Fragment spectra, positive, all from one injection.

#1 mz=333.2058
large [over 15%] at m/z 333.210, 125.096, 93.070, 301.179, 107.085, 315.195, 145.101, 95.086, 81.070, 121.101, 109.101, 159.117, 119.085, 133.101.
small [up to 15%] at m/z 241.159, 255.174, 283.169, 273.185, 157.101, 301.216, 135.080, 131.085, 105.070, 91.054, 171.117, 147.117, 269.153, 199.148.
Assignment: Not annotated. Eluted at 10.4 min.

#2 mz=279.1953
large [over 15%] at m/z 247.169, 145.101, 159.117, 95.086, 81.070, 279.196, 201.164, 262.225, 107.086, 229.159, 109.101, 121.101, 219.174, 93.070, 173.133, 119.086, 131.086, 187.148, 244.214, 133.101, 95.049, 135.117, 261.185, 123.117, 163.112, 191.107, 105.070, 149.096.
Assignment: Composition C17H27O3+; not identified further. Confidence 0.99. Eluted at 10.4 min.
Peak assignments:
81.070 C6H9+ (C11H18O3 lost)
93.070 C7H9+ (C10H18O3 lost)
95.049 C6H7O+ (C11H20O2 lost)
95.086 C7H11+ (C10H16O3 lost)
105.070 C8H9+ (C9H18O3 lost)
107.086 C8H11+ (C9H16O3 lost)
109.101 C8H13+ (C9H14O3 lost)
119.086 C9H11+ (C8H16O3 lost)
121.101 C9H13+ (C8H14O3 lost)
123.117 C9H15+ (C8H12O3 lost)
131.086 C10H11+ (C7H16O3 lost)
135.117 C10H15+ (C7H12O3 lost)
149.096 C10H13O+ (C7H14O2 lost)
159.117 C12H15+ (C5H12O3 lost)
163.112 C11H15O+ (C6H12O2 lost)
173.133 C13H17+ (C4H10O3 lost)
187.148 C14H19+ (C3H8O3 lost)
191.107 C12H15O2+ (C5H12O lost)
201.164 C15H21+ (C2H6O3 lost)
219.174 C15H23O+ (C2H4O2 lost)
229.159 C16H21O+ (CH6O2 lost)
247.169 C16H23O2+ (CH4O lost)
261.185 C17H25O2+ (H2O lost)
279.196 C17H27O3+ precursor

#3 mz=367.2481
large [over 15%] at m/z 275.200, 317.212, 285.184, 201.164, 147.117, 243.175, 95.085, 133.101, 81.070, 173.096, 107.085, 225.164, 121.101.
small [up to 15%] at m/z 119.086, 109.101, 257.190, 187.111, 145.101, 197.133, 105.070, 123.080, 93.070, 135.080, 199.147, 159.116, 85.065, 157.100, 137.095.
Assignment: C21H35O5+; most likely C21H34O5 as [M+H]+. No structure assigned. Confidence 0.94. Eluted at 10.5 min.
Peak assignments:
81.070 C6H9+
85.065 C5H9O+
93.070 C7H9+
95.085 C7H11+
105.070 C8H9+
107.085 C8H11+
109.101 C8H13+
119.086 C9H11+
121.101 C9H13+
123.080 C8H11O+
137.095 C9H13O+
147.117 C11H15+
159.116 C12H15+
173.096 C12H13O+ (C9H22O4 lost)
187.111 C13H15O+ (C8H20O4 lost)
197.133 C15H17+ (C6H18O5 lost)
201.164 C15H21+ (C6H14O5 lost)
257.190 C18H25O+ (C3H10O4 lost)
275.200 C18H27O2+ (C3H8O3 lost)
285.184 C19H25O2+ (C2H10O3 lost)
317.212 C20H29O3+ (CH6O2 lost)

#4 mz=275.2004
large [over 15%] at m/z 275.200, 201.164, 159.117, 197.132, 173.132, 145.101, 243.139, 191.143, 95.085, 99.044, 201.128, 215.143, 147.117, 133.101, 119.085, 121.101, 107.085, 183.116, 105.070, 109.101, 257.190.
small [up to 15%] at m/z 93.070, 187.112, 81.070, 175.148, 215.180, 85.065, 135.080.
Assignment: Composition C18H27O2+; not identified further. Confidence 0.99. Co-elutes with scan 3, which gives this ion as a fragment: possibly formed in the source. Eluted at 10.5 min.
Peak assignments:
81.070 C6H9+ (C12H18O2 lost)
85.065 C5H9O+ (C13H18O lost)
93.070 C7H9+ (C11H18O2 lost)
95.085 C7H11+ (C11H16O2 lost)
99.044 C5H7O2+ (C13H20 lost)
105.070 C8H9+ (C10H18O2 lost)
107.085 C8H11+ (C10H16O2 lost)
109.101 C8H13+ (C10H14O2 lost)
119.085 C9H11+ (C9H16O2 lost)
121.101 C9H13+ (C9H14O2 lost)
147.117 C11H15+ (C7H12O2 lost)
159.117 C12H15+ (C6H12O2 lost)
173.132 C13H17+ (C5H10O2 lost)
175.148 C13H19+ (C5H8O2 lost)
187.112 C13H15O+ (C5H12O lost)
191.143 C13H19O+ (C5H8O lost)
197.132 C15H17+ (C3H10O2 lost)
201.128 C14H17O+ (C4H10O lost)
201.164 C15H21+ (C3H6O2 lost)
215.143 C15H19O+ (C3H8O lost)
215.180 C16H23+ (C2H4O2 lost)
257.190 C18H25O+ (H2O lost)
275.200 C18H27O2+ precursor

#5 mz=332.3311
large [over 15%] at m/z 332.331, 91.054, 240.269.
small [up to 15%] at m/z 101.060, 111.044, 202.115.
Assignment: [M]+ of C23H42N: Benzyl-dimethyl-tetradecylammonium, CCCCCCCCCCCCCC[N+](C)(C)Cc1ccccc1, or an isomer much like it. Class: Benzene and substituted derivatives. Confidence 0.96. Eluted at 10.5 min.
Chance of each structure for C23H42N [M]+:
96% Benzyl-dimethyl-tetradecylammonium, CCCCCCCCCCCCCC[N+](C)(C)Cc1ccccc1
4% something else
Peak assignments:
91.054 C7H7+
240.269 C16H34N+ (C7H8 lost)
332.331 C23H42N+ precursor

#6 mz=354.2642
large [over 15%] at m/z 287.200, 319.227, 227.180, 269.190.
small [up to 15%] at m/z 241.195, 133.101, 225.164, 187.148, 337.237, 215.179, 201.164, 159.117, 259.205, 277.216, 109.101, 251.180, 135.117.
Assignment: C20H36NO4+; most likely C20H32O4 as [M+NH4]+. No structure assigned. Confidence 1.00. Eluted at 10.5 min.
Peak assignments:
187.148 C14H19+ (C6H17NO4 lost)
225.164 C17H21+ (C3H15NO4 lost)
227.180 C17H23+ (C3H13NO4 lost)
241.195 C18H25+ (C2H11NO4 lost)
269.190 C19H25O+ (CH11NO3 lost)
287.200 C19H27O2+ (CH9NO2 lost)
319.227 C20H31O3+ (H2O + NH3 lost)

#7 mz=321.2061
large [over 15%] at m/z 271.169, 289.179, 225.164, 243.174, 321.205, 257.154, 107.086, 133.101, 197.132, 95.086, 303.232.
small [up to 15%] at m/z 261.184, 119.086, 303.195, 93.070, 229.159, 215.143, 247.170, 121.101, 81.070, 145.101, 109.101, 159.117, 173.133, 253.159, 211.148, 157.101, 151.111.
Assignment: Composition C19H29O4+; not identified further. Confidence 1.00. Eluted at 10.4 min.
Peak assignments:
81.070 C6H9+
93.070 C7H9+
95.086 C7H11+
107.086 C8H11+
109.101 C8H13+
119.086 C9H11+
121.101 C9H13+
151.111 C10H15O+ (C9H14O3 lost)
159.117 C12H15+ (C7H14O4 lost)
173.133 C13H17+ (C6H12O4 lost)
211.148 C16H19+ (C3H10O4 lost)
215.143 C15H19O+ (C4H10O3 lost)
225.164 C17H21+ (C2H8O4 lost)
229.159 C16H21O+ (C3H8O3 lost)
243.174 C17H23O+ (C2H6O3 lost)
253.159 C18H21O+ (CH8O3 lost)
257.154 C17H21O2+ (C2H8O2 lost)
261.184 C17H25O2+ (C2H4O2 lost)
271.169 C18H23O2+ (CH6O2 lost)
289.179 C18H25O3+ (CH4O lost)
303.195 C19H27O3+ (H2O lost)
321.205 C19H29O4+ precursor

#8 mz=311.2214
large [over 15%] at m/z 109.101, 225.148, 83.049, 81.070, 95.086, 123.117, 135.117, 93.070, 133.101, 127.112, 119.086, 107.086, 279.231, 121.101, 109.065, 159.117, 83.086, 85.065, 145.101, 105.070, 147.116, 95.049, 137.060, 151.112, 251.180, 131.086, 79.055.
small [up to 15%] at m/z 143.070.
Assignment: Composition C18H31O4+; not identified further. Confidence 0.99. Eluted at 10.5 min.
Peak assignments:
79.055 C6H7+
81.070 C6H9+
83.049 C5H7O+
83.086 C6H11+
85.065 C5H9O+
93.070 C7H9+
95.049 C6H7O+
95.086 C7H11+
105.070 C8H9+
107.086 C8H11+
109.065 C7H9O+
109.101 C8H13+
119.086 C9H11+ (C9H20O4 lost)
121.101 C9H13+ (C9H18O4 lost)
123.117 C9H15+ (C9H16O4 lost)
127.112 C8H15O+ (C10H16O3 lost)
131.086 C10H11+ (C8H20O4 lost)
135.117 C10H15+ (C8H16O4 lost)
137.060 C8H9O2+ (C10H22O2 lost)
143.070 C7H11O3+ (C11H20O lost)
147.116 C11H15+ (C7H16O4 lost)
151.112 C10H15O+ (C8H16O3 lost)
159.117 C12H15+ (C6H16O4 lost)
225.148 C13H21O3+ (C5H10O lost)

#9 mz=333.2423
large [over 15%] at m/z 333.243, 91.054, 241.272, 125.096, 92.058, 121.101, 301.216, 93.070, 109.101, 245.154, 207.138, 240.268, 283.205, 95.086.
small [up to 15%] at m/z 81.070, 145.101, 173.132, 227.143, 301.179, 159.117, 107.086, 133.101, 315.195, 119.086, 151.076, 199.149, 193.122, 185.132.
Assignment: Composition C21H33O3+; not identified further. Confidence 1.00. Eluted at 10.4 min.
Chance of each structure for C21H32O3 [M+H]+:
30% oxymetholone, CC12CC(=CO)C(=O)CC1CCC1C2CCC2(C)C1CCC2(C)O
6% 5beta-dihydrodeoxycorticosterone, CC12CCC(=O)CC1CCC1C2CCC2(C)C(C(=O)CO)CCC12
64% something else
Peak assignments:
81.070 C6H9+
91.054 C7H7+
93.070 C7H9+
95.086 C7H11+
107.086 C8H11+
109.101 C8H13+
119.086 C9H11+
121.101 C9H13+
125.096 C8H13O+
151.076 C9H11O2+ (C12H22O lost)
159.117 C12H15+ (C9H18O3 lost)
173.132 C13H17+ (C8H16O3 lost)
185.132 C14H17+ (C7H16O3 lost)
193.122 C12H17O2+ (C9H16O lost)
199.149 C15H19+ (C6H14O3 lost)
207.138 C13H19O2+ (C8H14O lost)
245.154 C16H21O2+ (C5H12O lost)
283.205 C20H27O+ (CH6O2 lost)
301.216 C20H29O2+ (CH4O lost)
333.243 C21H33O3+ precursor

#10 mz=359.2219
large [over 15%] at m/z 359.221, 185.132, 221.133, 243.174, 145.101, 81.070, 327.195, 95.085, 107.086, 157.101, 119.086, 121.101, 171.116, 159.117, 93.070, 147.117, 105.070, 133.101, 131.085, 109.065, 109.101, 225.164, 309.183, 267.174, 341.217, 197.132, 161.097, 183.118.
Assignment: Composition C22H31O4+; not identified further. Confidence 1.00. Eluted at 10.4 min.
Peak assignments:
81.070 C6H9+
93.070 C7H9+
95.085 C7H11+
105.070 C8H9+
107.086 C8H11+
109.065 C7H9O+
109.101 C8H13+
119.086 C9H11+
121.101 C9H13+
131.085 C10H11+
147.117 C11H15+
159.117 C12H15+
161.097 C11H13O+ (C11H18O3 lost)
171.116 C13H15+ (C9H16O4 lost)
183.118 C14H15+ (C8H16O4 lost)
185.132 C14H17+ (C8H14O4 lost)
197.132 C15H17+ (C7H14O4 lost)
225.164 C17H21+ (C5H10O4 lost)
243.174 C17H23O+ (C5H8O3 lost)
267.174 C19H23O+ (C3H8O3 lost)
327.195 C21H27O3+ (CH4O lost)
359.221 C22H31O4+ precursor

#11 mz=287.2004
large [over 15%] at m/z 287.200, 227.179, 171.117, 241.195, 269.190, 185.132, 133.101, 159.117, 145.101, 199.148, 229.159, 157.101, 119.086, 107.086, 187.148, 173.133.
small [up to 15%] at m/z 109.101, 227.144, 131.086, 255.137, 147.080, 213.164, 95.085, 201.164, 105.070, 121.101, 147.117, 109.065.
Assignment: Composition C19H27O2+; not identified further. Confidence 0.99. Possibly an in-source product of scan 6. Eluted at 10.4 min.
Peak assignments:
95.085 C7H11+ (C12H16O2 lost)
105.070 C8H9+ (C11H18O2 lost)
107.086 C8H11+ (C11H16O2 lost)
109.065 C7H9O+ (C12H18O lost)
109.101 C8H13+ (C11H14O2 lost)
119.086 C9H11+ (C10H16O2 lost)
121.101 C9H13+ (C10H14O2 lost)
131.086 C10H11+ (C9H16O2 lost)
147.080 C10H11O+ (C9H16O lost)
147.117 C11H15+ (C8H12O2 lost)
159.117 C12H15+ (C7H12O2 lost)
171.117 C13H15+ (C6H12O2 lost)
173.133 C13H17+ (C6H10O2 lost)
185.132 C14H17+ (C5H10O2 lost)
187.148 C14H19+ (C5H8O2 lost)
199.148 C15H19+ (C4H8O2 lost)
201.164 C15H21+ (C4H6O2 lost)
213.164 C16H21+ (C3H6O2 lost)
227.179 C17H23+ (C2H4O2 lost)
229.159 C16H21O+ (C3H6O lost)
241.195 C18H25+ (CH2O2 lost)
269.190 C19H25O+ (H2O lost)
287.200 C19H27O2+ precursor

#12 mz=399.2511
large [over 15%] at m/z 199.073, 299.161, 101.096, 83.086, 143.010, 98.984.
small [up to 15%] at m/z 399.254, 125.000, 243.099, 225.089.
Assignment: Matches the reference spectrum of Tri(butoxyethyl)phosphate. Formula C18H39O7P, ion [M+H]+, structure C(C)CCOCCOP(=O)(OCCOCCCC)OCCOCCCC. Eluted at 10.4 min.
Peak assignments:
83.086 C6H11+
98.984 H4O4P+
101.096 C6H13O+ from *CCOCCCC
125.000 C2H6O4P+
143.010 C2H8O5P+
199.073 C6H16O5P+
225.089 C8H18O5P+ (C10H22O2 lost)
243.099 C8H20O6P+ (C10H20O lost)
299.161 C12H28O6P+ from *OP(=O)(OCCOCCCC)OCCOCCCC
399.254 C18H40O7P+ precursor

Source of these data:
Source given for the study: environmental samples
MS platform: Q Exactive
Method: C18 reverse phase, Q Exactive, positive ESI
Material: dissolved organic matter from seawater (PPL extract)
Extract: solid phase extraction (PPL), methanol
Study: Lab ETNP 2017 and 2018
